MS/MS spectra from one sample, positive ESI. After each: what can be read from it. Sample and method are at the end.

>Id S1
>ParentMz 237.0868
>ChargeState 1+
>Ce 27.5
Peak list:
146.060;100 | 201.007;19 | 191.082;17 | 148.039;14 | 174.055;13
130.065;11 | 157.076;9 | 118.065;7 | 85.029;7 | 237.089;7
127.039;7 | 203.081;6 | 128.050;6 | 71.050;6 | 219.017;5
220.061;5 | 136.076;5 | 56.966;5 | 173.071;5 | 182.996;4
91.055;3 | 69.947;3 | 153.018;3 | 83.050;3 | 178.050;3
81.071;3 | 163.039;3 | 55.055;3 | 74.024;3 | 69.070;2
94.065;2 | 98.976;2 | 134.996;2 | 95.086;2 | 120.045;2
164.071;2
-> Ion C11H13N2O4+, likely [M+H]+ of C11H12N2O4; structure open.
Structure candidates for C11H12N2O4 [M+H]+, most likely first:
- 21% O=C(O)C1CC2(OO)c3ccccc3NC2N1
- 11% NC(CC12OOC1Nc1ccccc12)C(=O)O
- 8% Formylkynurenine, NC(CC(=O)c1ccccc1NC=O)C(=O)O
- 7% O=C(O)C1CC2c3ccccc3N(O)C2(O)N1
- 6% 2-amino-3-[(3S)-3-hydroperoxyindol-3-yl]propanoic acid, NC(CC1(OO)C=Nc2ccccc21)C(=O)O
- 47% something else
Peak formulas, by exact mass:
- 237.089 = C11H13N2O4+ (precursor)
- 220.061 = C11H10NO4+ loss of NH3
- 191.082 = C10H11N2O2+ loss of CH2O2
- 174.055 = C10H8NO2+ loss of CH5NO2
- 173.071 = C10H9N2O+ loss of CH2O2 + H2O
- 157.076 = C10H9N2+ loss of CH4O4
- 148.039 = C8H6NO2+ loss of C3H7NO2
- 146.060 = C9H8NO+ loss of C2H5NO3
- 136.076 = C8H10NO+ loss of C3H3NO3
- 130.065 = C9H8N+ loss of C2H5NO4
- 128.050 = C9H6N+ loss of C2H7NO4
- 127.039 = C6H7O3+ loss of C5H6N2O
- 118.065 = C8H8N+ loss of C3H5NO4
- 85.029 = C4H5O2+ loss of C7H8N2O2
- 71.050 = C4H7O+ loss of C7H6N2O3

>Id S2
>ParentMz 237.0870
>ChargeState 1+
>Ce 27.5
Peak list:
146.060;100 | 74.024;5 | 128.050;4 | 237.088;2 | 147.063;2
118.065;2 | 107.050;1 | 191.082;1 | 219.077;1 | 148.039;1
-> Composition C11H13N2O4+; not identified further.
Structure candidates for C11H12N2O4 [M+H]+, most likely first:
- 34% 3-(3-hydroxy-2-oxo-2,3-dihydro-1H-indol-3-yl)-alanine, NC(CC1(O)C(=O)Nc2ccccc21)C(=O)O
- 6% O=C(O)C(Cc1c[nH]c2ccc(O)cc12)NO
- 4% Formylkynurenine, NC(CC(=O)c1ccccc1NC=O)C(=O)O
- 56% something else
Peak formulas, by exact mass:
- 237.088 = C11H13N2O4+ (precursor)
- 146.060 = C9H8NO+ loss of C2H5NO3
- 128.050 = C9H6N+ loss of C2H7NO4
- 74.024 = C2H4NO2+ loss of C9H9NO2

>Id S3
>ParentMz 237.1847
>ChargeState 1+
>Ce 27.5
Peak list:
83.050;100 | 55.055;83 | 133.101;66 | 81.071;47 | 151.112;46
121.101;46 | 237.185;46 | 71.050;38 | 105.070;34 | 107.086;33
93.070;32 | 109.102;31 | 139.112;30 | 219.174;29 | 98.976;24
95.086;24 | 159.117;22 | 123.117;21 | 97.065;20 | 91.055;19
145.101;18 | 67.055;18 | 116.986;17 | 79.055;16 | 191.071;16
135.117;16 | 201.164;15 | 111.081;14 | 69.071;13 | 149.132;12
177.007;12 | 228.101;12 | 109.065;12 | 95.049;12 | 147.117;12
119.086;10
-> Composition C15H25O2+; not identified further.
Peak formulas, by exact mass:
- 237.185 = C15H25O2+ (precursor)
- 219.174 = C15H23O+ loss of H2O
- 201.164 = C15H21+ loss of 2 H2O
- 159.117 = C12H15+ loss of C3H10O2
- 151.112 = C10H15O+ loss of C5H10O
- 149.132 = C11H17+ loss of C4H8O2
- 147.117 = C11H15+ loss of C4H10O2
- 139.112 = C9H15O+ loss of C6H10O
- 135.117 = C10H15+ loss of C5H10O2
- 133.101 = C10H13+ loss of C5H12O2
- 123.117 = C9H15+ loss of C6H10O2
- 121.101 = C9H13+ loss of C6H12O2
- 119.086 = C9H11+ loss of C6H14O2
- 111.081 = C7H11O+ loss of C8H14O
- 109.102 = C8H13+ loss of C7H12O2
- 109.065 = C7H9O+ loss of C8H16O
- 107.086 = C8H11+ loss of C7H14O2
- 105.070 = C8H9+ loss of C7H16O2
- 97.065 = C6H9O+ loss of C9H16O
- 95.086 = C7H11+ loss of C8H14O2
- 95.049 = C6H7O+ loss of C9H18O
- 93.070 = C7H9+ loss of C8H16O2
- 91.055 = C7H7+ loss of C8H18O2
- 83.050 = C5H7O+ loss of C10H18O
- 81.071 = C6H9+ loss of C9H16O2
- 79.055 = C6H7+ loss of C9H18O2
- 71.050 = C4H7O+ loss of C11H18O
- 69.071 = C5H9+ loss of C10H16O2
- 67.055 = C5H7+ loss of C10H18O2
- 55.055 = C4H7+ loss of C11H18O2

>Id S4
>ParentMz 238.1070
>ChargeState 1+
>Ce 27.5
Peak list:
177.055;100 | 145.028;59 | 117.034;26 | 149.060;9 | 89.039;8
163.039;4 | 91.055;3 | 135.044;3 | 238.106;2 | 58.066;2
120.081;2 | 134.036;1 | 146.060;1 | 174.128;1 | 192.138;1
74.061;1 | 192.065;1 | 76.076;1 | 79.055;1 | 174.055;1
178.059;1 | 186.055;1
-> Composition C12H16NO4+; not identified further.
Peak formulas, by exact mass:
- 238.106 = C12H16NO4+ (precursor)
- 177.055 = C10H9O3+ loss of C2H7NO
- 163.039 = C9H7O3+ loss of C3H9NO
- 149.060 = C9H9O2+ loss of C3H7NO2
- 145.028 = C9H5O2+ loss of C3H11NO2
- 117.034 = C8H5O+ loss of C4H11NO3
- 89.039 = C7H5+ loss of C5H11NO4

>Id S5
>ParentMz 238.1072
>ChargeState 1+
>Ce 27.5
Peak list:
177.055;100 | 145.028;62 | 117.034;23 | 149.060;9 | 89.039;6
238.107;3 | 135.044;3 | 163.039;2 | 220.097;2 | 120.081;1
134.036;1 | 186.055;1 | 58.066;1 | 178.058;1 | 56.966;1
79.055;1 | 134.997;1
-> Composition C12H16NO4+; not identified further.
Peak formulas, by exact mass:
- 238.107 = C12H16NO4+ (precursor)
- 177.055 = C10H9O3+ loss of C2H7NO
- 149.060 = C9H9O2+ loss of C3H7NO2
- 145.028 = C9H5O2+ loss of C3H11NO2
- 117.034 = C8H5O+ loss of C4H11NO3
- 89.039 = C7H5+ loss of C5H11NO4

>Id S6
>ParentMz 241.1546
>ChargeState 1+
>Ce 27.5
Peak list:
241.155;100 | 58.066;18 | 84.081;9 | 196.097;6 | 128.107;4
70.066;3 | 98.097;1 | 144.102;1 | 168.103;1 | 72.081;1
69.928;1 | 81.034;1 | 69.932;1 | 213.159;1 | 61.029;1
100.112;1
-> Composition C12H21N2O3+; not identified further.
Structure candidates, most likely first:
- 30% N,N-dimethyl-prolyl-proline, C[N+]1(C)CCCC1C(=O)N1CCCC1C(=O)O as [M]+
- 3% CN(C)CCC=CC(=O)N1CCCC1C(=O)O as [M+H]+ (in silico)
- 67% something else
Peak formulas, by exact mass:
- 241.155 = C12H21N2O3+ (precursor)
- 196.097 = C10H14NO3+ loss of C2H7N
- 168.103 = C9H14NO2+ loss of C3H7NO
- 144.102 = C7H14NO2+ loss of C5H7NO
- 128.107 = C7H14NO+ loss of C5H7NO2
- 98.097 = C6H12N+ loss of C6H9NO3
- 84.081 = C5H10N+ loss of C7H11NO3
- 72.081 = C4H10N+ loss of C8H11NO3
- 70.066 = C4H8N+ loss of C8H13NO3
- 58.066 = C3H8N+ loss of C9H13NO3

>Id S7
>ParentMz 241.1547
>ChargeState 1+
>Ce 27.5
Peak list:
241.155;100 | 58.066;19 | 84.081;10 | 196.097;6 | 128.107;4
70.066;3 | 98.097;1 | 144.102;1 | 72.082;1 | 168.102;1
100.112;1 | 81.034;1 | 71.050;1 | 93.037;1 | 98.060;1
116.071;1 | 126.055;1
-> Composition C12H21N2O3+; not identified further. Likely class: Carboxylic acids and derivatives.
Structure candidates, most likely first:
- 30% N,N-dimethyl-prolyl-proline, C[N+]1(C)CCCC1C(=O)N1CCCC1C(=O)O as [M]+
- 3% CN(C)CCC=CC(=O)N1CCCC1C(=O)O as [M+H]+ (in silico)
- 67% something else
Peak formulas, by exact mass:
- 241.155 = C12H21N2O3+ (precursor)
- 196.097 = C10H14NO3+ loss of C2H7N
- 168.102 = C9H14NO2+ loss of C3H7NO
- 144.102 = C7H14NO2+ loss of C5H7NO
- 128.107 = C7H14NO+ loss of C5H7NO2
- 98.097 = C6H12N+ loss of C6H9NO3
- 84.081 = C5H10N+ loss of C7H11NO3
- 72.082 = C4H10N+ loss of C8H11NO3
- 70.066 = C4H8N+ loss of C8H13NO3
- 58.066 = C3H8N+ loss of C9H13NO3

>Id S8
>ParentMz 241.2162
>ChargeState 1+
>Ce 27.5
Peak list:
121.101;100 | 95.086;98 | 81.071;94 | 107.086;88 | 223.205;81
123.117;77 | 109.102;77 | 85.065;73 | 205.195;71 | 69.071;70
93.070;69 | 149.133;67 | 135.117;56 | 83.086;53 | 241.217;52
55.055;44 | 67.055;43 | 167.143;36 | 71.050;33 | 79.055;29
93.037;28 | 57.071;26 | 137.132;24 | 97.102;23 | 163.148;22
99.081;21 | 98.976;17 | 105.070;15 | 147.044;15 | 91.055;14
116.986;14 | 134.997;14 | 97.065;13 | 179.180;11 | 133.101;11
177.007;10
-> Ion C15H29O2+, likely [M+H]+ of C15H28O2; structure open.
Peak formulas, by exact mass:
- 241.217 = C15H29O2+ (precursor)
- 223.205 = C15H27O+ loss of H2O
- 205.195 = C15H25+ loss of 2 H2O
- 179.180 = C13H23+ loss of C2H6O2
- 167.143 = C11H19O+ loss of C4H10O
- 163.148 = C12H19+ loss of C3H10O2
- 137.132 = C10H17+ loss of C5H12O2
- 123.117 = C9H15+ loss of C6H14O2
- 121.101 = C9H13+ loss of C6H16O2
- 109.102 = C8H13+ loss of C7H16O2
- 107.086 = C8H11+ loss of C7H18O2
- 105.070 = C8H9+ loss of C7H20O2
- 99.081 = C6H11O+ loss of C9H18O
- 97.102 = C7H13+ loss of C8H16O2
- 97.065 = C6H9O+ loss of C9H20O
- 95.086 = C7H11+ loss of C8H18O2
- 93.070 = C7H9+ loss of C8H20O2
- 91.055 = C7H7+ loss of C8H22O2
- 85.065 = C5H9O+ loss of C10H20O
- 83.086 = C6H11+ loss of C9H18O2
- 81.071 = C6H9+ loss of C9H20O2
- 79.055 = C6H7+ loss of C9H22O2
- 71.050 = C4H7O+ loss of C11H22O
- 69.071 = C5H9+ loss of C10H20O2
- 67.055 = C5H7+ loss of C10H22O2
- 57.071 = C4H9+ loss of C11H20O2
- 55.055 = C4H7+ loss of C11H22O2

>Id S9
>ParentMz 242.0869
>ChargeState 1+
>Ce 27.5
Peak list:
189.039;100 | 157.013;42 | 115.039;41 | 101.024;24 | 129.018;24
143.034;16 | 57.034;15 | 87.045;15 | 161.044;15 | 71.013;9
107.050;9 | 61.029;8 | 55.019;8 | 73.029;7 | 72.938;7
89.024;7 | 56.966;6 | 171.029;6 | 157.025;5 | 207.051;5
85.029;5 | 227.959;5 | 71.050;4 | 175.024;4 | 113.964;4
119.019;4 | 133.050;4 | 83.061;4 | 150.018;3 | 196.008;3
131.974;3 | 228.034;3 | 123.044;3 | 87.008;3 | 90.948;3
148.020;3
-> Ion C7H16NO8+, likely [M+NH4]+ of C7H12O8; structure open.
Peak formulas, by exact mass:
- 189.039 = C7H9O6+ loss of 2 H2O + NH3
- 175.024 = C6H7O6+ loss of CH9NO2
- 171.029 = C7H7O5+ loss of H9NO3
- 161.044 = C6H9O5+ loss of CH7NO3
- 157.013 = C6H5O5+ loss of CH11NO3
- 143.034 = C6H7O4+ loss of CH9NO4
- 129.018 = C5H5O4+ loss of C2H11NO4
- 115.039 = C5H7O3+ loss of C2H9NO5
- 101.024 = C4H5O3+ loss of C3H11NO5
- 89.024 = C3H5O3+ loss of C4H11NO5
- 87.045 = C4H7O2+ loss of C3H9NO6
- 85.029 = C4H5O2+ loss of C3H11NO6
- 73.029 = C3H5O2+ loss of C4H11NO6
- 71.050 = C4H7O+ loss of C3H9NO7
- 71.013 = C3H3O2+ loss of C4H13NO6
- 61.029 = C2H5O2+ loss of C5H11NO6
- 57.034 = C3H5O+ loss of C4H11NO7
- 55.019 = C3H3O+ loss of C4H13NO7

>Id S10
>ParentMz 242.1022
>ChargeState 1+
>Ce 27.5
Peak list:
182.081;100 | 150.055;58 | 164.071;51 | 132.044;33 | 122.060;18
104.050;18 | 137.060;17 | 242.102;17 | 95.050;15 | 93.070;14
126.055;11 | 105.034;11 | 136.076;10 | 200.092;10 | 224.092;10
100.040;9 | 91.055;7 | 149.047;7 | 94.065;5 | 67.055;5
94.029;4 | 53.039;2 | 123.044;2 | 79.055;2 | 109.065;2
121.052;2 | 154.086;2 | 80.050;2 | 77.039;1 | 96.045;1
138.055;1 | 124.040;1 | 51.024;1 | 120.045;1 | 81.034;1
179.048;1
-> Ion C11H16NO5+, likely [M+H]+ of C11H15NO5; structure open.
Peak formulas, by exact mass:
- 242.102 = C11H16NO5+ (precursor)
- 224.092 = C11H14NO4+ loss of H2O
- 200.092 = C9H14NO4+ loss of C2H2O
- 182.081 = C9H12NO3+ loss of C2H4O2
- 164.071 = C9H10NO2+ loss of C2H6O3
- 150.055 = C8H8NO2+ loss of C3H8O3
- 137.060 = C8H9O2+ loss of C3H7NO3
- 136.076 = C8H10NO+ loss of C3H6O4
- 132.044 = C8H6NO+ loss of C3H10O4
- 126.055 = C6H8NO2+ loss of C5H8O3
- 122.060 = C7H8NO+ loss of C4H8O4
- 105.034 = C7H5O+ loss of C4H11NO4
- 104.050 = C7H6N+ loss of C4H10O5
- 100.040 = C4H6NO2+ loss of C7H10O3
- 95.050 = C6H7O+ loss of C5H9NO4
- 94.065 = C6H8N+ loss of C5H8O5
- 94.029 = C5H4NO+ loss of C6H12O4
- 93.070 = C7H9+ loss of C4H7NO5
- 91.055 = C7H7+ loss of C4H9NO5
- 67.055 = C5H7+ loss of C6H9NO5

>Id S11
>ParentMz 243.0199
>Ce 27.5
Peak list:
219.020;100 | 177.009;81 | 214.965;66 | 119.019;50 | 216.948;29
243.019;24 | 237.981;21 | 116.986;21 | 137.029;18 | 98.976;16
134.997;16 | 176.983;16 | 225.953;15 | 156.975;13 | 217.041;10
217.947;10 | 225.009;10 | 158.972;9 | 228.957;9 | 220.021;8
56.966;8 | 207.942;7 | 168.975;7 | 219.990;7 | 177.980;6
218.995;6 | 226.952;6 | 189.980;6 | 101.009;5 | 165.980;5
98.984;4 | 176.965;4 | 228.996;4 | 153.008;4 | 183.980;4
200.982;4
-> Unassigned.

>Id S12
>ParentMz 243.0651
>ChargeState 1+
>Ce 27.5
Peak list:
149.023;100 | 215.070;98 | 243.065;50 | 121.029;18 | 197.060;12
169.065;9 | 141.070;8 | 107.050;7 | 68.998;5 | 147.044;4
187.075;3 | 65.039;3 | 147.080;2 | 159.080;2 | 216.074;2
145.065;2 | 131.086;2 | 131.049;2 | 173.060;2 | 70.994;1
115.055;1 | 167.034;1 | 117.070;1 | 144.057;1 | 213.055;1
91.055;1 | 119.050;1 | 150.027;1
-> Ion C14H11O4+, likely [M+H]+ of C14H10O4; structure open.
Structure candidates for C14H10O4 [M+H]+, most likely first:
- 22% 6-hydroxy-3-(4-hydroxyphenyl)-3H-1-benzofuran-2-one, O=C1Oc2cc(O)ccc2C1c1ccc(O)cc1
- 78% something else
Peak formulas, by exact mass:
- 243.065 = C14H11O4+ (precursor)
- 215.070 = C13H11O3+ loss of CO
- 197.060 = C13H9O2+ loss of CH2O2
- 169.065 = C12H9O+ loss of C2H2O3
- 149.023 = C8H5O3+ loss of C6H6O
- 141.070 = C11H9+ loss of C3H2O4
- 121.029 = C7H5O2+ loss of C7H6O2
- 107.050 = C7H7O+ loss of C7H4O3
- 68.998 = C3HO2+ loss of C11H10O2

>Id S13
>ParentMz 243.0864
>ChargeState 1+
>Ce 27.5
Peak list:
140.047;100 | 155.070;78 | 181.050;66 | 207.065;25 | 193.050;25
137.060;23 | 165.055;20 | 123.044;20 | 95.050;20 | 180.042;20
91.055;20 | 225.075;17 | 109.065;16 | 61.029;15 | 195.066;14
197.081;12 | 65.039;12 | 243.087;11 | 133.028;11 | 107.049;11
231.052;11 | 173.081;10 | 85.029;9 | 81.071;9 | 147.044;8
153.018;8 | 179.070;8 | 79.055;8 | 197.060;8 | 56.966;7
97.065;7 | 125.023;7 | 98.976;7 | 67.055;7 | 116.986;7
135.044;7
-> Ion C11H15O6+, likely [M+H]+ of C11H14O6; structure open.
Structure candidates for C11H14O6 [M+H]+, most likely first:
- 48% 2,3-dihydroxy-1-(4-hydroxy-3,5-dimethoxyphenyl)propan-1-one, COc1cc(C(=O)C(O)CO)cc(OC)c1O
- 4% methyl 2-hydroxy-2-(4-hydroxy-3,5-dimethoxyphenyl)acetate, COC(=O)C(O)c1cc(OC)c(O)c(OC)c1
- 48% something else
Peak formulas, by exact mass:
- 243.087 = C11H15O6+ (precursor)
- 225.075 = C11H13O5+ loss of H2O
- 207.065 = C11H11O4+ loss of 2 H2O
- 197.081 = C10H13O4+ loss of CH2O2
- 195.066 = C10H11O4+ loss of CH4O2
- 193.050 = C10H9O4+ loss of CH6O2
- 181.050 = C9H9O4+ loss of C2H6O2
- 180.042 = C9H8O4+•
- 179.070 = C10H11O3+ loss of CH2O2 + H2O
- 173.081 = C8H13O4+ loss of C3H2O2
- 165.055 = C9H9O3+ loss of C2H6O3
- 155.070 = C8H11O3+ loss of C3H4O3
- 153.018 = C7H5O4+ loss of C4H10O2
- 147.044 = C9H7O2+ loss of C2H8O4
- 140.047 = C7H8O3+•
- 137.060 = C8H9O2+ loss of C3H6O4
- 135.044 = C8H7O2+ loss of C3H8O4
- 133.028 = C8H5O2+ loss of C3H10O4
- 125.023 = C6H5O3+ loss of C5H10O3
- 123.044 = C7H7O2+ loss of C4H8O4
- 109.065 = C7H9O+ loss of C4H6O5
- 107.049 = C7H7O+ loss of C4H8O5
- 97.065 = C6H9O+ loss of C5H6O5
- 95.050 = C6H7O+ loss of C5H8O5
- 91.055 = C7H7+ loss of C4H8O6
- 85.029 = C4H5O2+ loss of C7H10O4
- 81.071 = C6H9+ loss of C5H6O6
- 79.055 = C6H7+ loss of C5H8O6
- 67.055 = C5H7+ loss of C6H8O6
- 65.039 = C5H5+ loss of C6H10O6
- 61.029 = C2H5O2+ loss of C9H10O4

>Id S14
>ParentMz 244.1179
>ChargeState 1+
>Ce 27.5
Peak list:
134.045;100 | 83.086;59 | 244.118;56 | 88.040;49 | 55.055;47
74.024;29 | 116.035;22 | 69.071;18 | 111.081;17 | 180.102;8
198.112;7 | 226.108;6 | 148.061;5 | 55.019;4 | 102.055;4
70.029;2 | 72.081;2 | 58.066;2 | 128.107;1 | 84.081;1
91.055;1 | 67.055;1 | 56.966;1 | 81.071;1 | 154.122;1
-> Composition C11H18NO5+; not identified further.
Structure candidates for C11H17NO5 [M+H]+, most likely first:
- 10% CCCCC=CC(=O)NC(CC(=O)O)C(=O)O (in silico)
- 90% something else
Peak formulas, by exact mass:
- 244.118 = C11H18NO5+ (precursor)
- 226.108 = C11H16NO4+ loss of H2O
- 198.112 = C10H16NO3+ loss of CH2O2
- 180.102 = C10H14NO2+ loss of CH2O2 + H2O
- 148.061 = C5H10NO4+ loss of C6H8O
- 134.045 = C4H8NO4+ loss of C7H10O
- 116.035 = C4H6NO3+ loss of C7H12O2
- 111.081 = C7H11O+ loss of C4H7NO4
- 88.040 = C3H6NO2+ loss of C8H12O3
- 83.086 = C6H11+ loss of C5H7NO5
- 74.024 = C2H4NO2+ loss of C9H14O3
- 69.071 = C5H9+ loss of C6H9NO5
- 55.055 = C4H7+ loss of C7H11NO5
- 55.019 = C3H3O+ loss of C8H15NO4

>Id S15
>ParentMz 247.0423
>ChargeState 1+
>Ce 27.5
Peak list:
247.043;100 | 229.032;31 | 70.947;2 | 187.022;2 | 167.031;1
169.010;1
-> Ion C7H12NaO8+, likely [M+Na]+ of C7H12O8; structure open.
Structure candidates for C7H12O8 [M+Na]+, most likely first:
- 6% 2,3,4,5-tetrahydroxy-6-methoxy-6-oxohexanoic acid, COC(=O)C(O)C(O)C(O)C(O)C(=O)O (in silico)
- 5% 3,4,5,6-tetrahydroxy-3-methoxyoxane-2-carboxylic acid, COC1(O)C(C(=O)O)OC(O)C(O)C1O
- 89% something else
Peak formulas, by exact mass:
- 247.043 = C7H12NaO8+ (precursor)
- 229.032 = C7H10NaO7+ loss of H2O
- 187.022 = C5H8NaO6+ loss of C2H4O2
- 167.031 = C6H8NaO4+ loss of CH4O4

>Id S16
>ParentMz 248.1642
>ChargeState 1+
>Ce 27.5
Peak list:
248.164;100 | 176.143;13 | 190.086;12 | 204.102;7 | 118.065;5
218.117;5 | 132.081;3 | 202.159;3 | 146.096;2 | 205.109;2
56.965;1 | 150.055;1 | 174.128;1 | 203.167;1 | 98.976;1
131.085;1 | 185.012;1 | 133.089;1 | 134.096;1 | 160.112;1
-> Ion C15H22NO2+, likely [M+H]+ of C15H21NO2; structure open.
Peak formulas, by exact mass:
- 248.164 = C15H22NO2+ (precursor)
- 218.117 = C13H16NO2+ loss of C2H6
- 205.109 = C12H15NO2+•
- 204.102 = C12H14NO2+ loss of C3H8
- 202.159 = C14H20N+ loss of CH2O2
- 190.086 = C11H12NO2+ loss of C4H10
- 176.143 = C12H18N+ loss of C3H4O2
- 174.128 = C12H16N+ loss of C3H6O2
- 150.055 = C8H8NO2+ loss of C7H14
- 146.096 = C10H12N+ loss of C5H10O2
- 132.081 = C9H10N+ loss of C6H12O2
- 131.085 = C10H11+ loss of C5H11NO2
- 118.065 = C8H8N+ loss of C7H14O2

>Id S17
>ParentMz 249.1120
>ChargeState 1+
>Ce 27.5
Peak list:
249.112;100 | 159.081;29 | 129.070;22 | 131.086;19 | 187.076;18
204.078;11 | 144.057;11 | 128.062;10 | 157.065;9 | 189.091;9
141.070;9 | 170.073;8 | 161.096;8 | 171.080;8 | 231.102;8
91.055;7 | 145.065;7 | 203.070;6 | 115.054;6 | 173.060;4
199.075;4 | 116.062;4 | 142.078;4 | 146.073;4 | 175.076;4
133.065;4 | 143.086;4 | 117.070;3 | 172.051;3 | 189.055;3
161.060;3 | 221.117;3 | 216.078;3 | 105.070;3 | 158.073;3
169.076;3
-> Composition C14H17O4+; not identified further.
Peak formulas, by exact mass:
- 249.112 = C14H17O4+ (precursor)
- 231.102 = C14H15O3+ loss of H2O
- 221.117 = C13H17O3+ loss of CO
- 216.078 = C13H12O3+•
- 204.078 = C12H12O3+•
- 203.070 = C12H11O3+ loss of C2H6O
- 199.075 = C13H11O2+ loss of CH6O2
- 189.091 = C12H13O2+ loss of C2H4O2
- 189.055 = C11H9O3+ loss of C3H8O
- 187.076 = C12H11O2+ loss of C2H6O2
- 175.076 = C11H11O2+ loss of C3H6O2
- 173.060 = C11H9O2+ loss of C3H8O2
- 172.051 = C11H8O2+•
- 171.080 = C12H11O+ loss of C2H6O3
- 170.073 = C12H10O+•
- 161.096 = C11H13O+ loss of C3H4O3
- 161.060 = C10H9O2+ loss of C4H8O2
- 159.081 = C11H11O+ loss of C3H6O3
- 157.065 = C11H9O+ loss of C3H8O3
- 146.073 = C10H10O+•
- 145.065 = C10H9O+ loss of C4H8O3
- 144.057 = C10H8O+•
- 143.086 = C11H11+ loss of C3H6O4
- 142.078 = C11H10+•
- 141.070 = C11H9+ loss of C3H8O4
- 133.065 = C9H9O+ loss of C5H8O3
- 131.086 = C10H11+ loss of C4H6O4
- 129.070 = C10H9+ loss of C4H8O4
- 128.062 = C10H8+•
- 117.070 = C9H9+ loss of C5H8O4
- 116.062 = C9H8+•
- 115.054 = C9H7+ loss of C5H10O4
- 105.070 = C8H9+ loss of C6H8O4
- 91.055 = C7H7+ loss of C7H10O4

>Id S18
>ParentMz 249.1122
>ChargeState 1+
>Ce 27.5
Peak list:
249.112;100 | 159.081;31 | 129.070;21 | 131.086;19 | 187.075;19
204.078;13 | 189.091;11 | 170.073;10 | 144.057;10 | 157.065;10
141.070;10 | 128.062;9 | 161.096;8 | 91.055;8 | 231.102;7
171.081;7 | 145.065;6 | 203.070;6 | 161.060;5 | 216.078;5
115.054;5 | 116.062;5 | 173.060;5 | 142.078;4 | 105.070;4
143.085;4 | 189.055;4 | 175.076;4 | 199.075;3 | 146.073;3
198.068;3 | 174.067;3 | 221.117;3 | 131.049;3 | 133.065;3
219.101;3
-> Composition C14H17O4+; not identified further.
Peak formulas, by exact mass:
- 249.112 = C14H17O4+ (precursor)
- 231.102 = C14H15O3+ loss of H2O
- 221.117 = C13H17O3+ loss of CO
- 219.101 = C13H15O3+ loss of CH2O
- 216.078 = C13H12O3+•
- 204.078 = C12H12O3+•
- 203.070 = C12H11O3+ loss of C2H6O
- 199.075 = C13H11O2+ loss of CH6O2
- 198.068 = C13H10O2+•
- 189.091 = C12H13O2+ loss of C2H4O2
- 189.055 = C11H9O3+ loss of C3H8O
- 187.075 = C12H11O2+ loss of C2H6O2
- 175.076 = C11H11O2+ loss of C3H6O2
- 174.067 = C11H10O2+•
- 173.060 = C11H9O2+ loss of C3H8O2
- 171.081 = C12H11O+ loss of C2H6O3
- 170.073 = C12H10O+•
- 161.096 = C11H13O+ loss of C3H4O3
- 161.060 = C10H9O2+ loss of C4H8O2
- 159.081 = C11H11O+ loss of C3H6O3
- 157.065 = C11H9O+ loss of C3H8O3
- 146.073 = C10H10O+•
- 145.065 = C10H9O+ loss of C4H8O3
- 144.057 = C10H8O+•
- 143.085 = C11H11+ loss of C3H6O4
- 142.078 = C11H10+•
- 141.070 = C11H9+ loss of C3H8O4
- 133.065 = C9H9O+ loss of C5H8O3
- 131.086 = C10H11+ loss of C4H6O4
- 131.049 = C9H7O+ loss of C5H10O3
- 129.070 = C10H9+ loss of C4H8O4
- 128.062 = C10H8+•
- 116.062 = C9H8+•
- 115.054 = C9H7+ loss of C5H10O4
- 105.070 = C8H9+ loss of C6H8O4
- 91.055 = C7H7+ loss of C7H10O4

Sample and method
Source given for the study: Cheniella glauca
Acquired on: Q Exactive
Title: Reference metabolome of Cheniella glauca, several tissues, redundant spectra removed
